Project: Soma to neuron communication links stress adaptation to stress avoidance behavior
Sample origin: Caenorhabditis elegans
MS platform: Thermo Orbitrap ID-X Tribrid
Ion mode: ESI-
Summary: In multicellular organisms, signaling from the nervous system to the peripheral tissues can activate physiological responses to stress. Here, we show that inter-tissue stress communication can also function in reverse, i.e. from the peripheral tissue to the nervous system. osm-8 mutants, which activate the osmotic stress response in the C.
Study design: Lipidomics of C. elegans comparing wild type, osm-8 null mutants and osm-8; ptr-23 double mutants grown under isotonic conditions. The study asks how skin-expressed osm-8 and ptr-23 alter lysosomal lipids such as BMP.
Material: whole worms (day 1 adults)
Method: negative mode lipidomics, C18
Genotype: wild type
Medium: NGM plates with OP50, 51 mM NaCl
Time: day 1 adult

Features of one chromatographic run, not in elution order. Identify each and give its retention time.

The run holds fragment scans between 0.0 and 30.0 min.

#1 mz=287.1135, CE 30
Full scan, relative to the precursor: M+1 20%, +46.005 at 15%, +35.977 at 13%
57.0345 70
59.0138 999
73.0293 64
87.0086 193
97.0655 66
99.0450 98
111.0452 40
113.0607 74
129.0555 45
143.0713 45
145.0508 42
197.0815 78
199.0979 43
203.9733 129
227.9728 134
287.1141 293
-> Tentative composition C13H19O7-. Confidence 0.88. Retention time: 26.9 min.
Peak formulas, by exact mass: 287.1141: precursor; 199.0979: C10H15O4- (C3H4O3 lost); 197.0815: C10H13O4- (C3H6O3 lost); 145.0508: C6H9O4-; 143.0713: C7H11O3-; 129.0555: C6H9O3-; 113.0607: C6H9O2-; 111.0452: C6H7O2-; 99.0450: C5H7O2-; 97.0655: C6H9O-; 87.0086: C3H3O3-; 73.0293: C3H5O2-; 59.0138: C2H3O2-; 57.0345: C3H5O-

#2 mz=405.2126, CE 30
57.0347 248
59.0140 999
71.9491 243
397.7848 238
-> Composition C19H33O9-; not identified further. Confidence 0.90. Retention time: 28.6 min.
Peak formulas, by exact mass: 59.0140: C2H3O2-; 57.0347: C3H5O-

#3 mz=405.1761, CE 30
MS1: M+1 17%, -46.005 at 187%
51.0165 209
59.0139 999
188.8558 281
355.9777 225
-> Composition C18H29O10-; not identified further. Confidence 0.95. Retention time: 29.0 min.
Peak formulas, by exact mass: 59.0139: C2H3O2-

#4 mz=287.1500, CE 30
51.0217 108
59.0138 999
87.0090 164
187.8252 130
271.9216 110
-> Composition C14H23O6-; not identified further. Confidence 0.94. Retention time: 27.0 min.
Peak formulas, by exact mass: 87.0090: C3H3O3-; 59.0138: C2H3O2-

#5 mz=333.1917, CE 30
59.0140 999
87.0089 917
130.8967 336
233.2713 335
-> Composition C16H29O7-; not identified further. Confidence 0.92. Retention time: 28.3 min.
Peak formulas, by exact mass: 87.0089: C3H3O3-; 59.0140: C2H3O2-

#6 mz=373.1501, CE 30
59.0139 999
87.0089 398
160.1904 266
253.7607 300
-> Composition C17H25O9-; not identified further. Confidence 0.91. Retention time: 29.5 min.
Peak formulas, by exact mass: 87.0089: C3H3O3-; 59.0139: C2H3O2-
